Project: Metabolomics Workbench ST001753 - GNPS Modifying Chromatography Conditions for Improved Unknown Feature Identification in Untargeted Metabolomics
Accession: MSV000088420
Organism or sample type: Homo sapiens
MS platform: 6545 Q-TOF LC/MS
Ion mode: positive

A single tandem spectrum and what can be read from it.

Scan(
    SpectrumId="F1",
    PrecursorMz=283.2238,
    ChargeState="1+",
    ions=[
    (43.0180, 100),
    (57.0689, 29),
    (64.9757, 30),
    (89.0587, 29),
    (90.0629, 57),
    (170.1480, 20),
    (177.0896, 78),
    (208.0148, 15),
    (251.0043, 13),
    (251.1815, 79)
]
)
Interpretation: Not annotated.
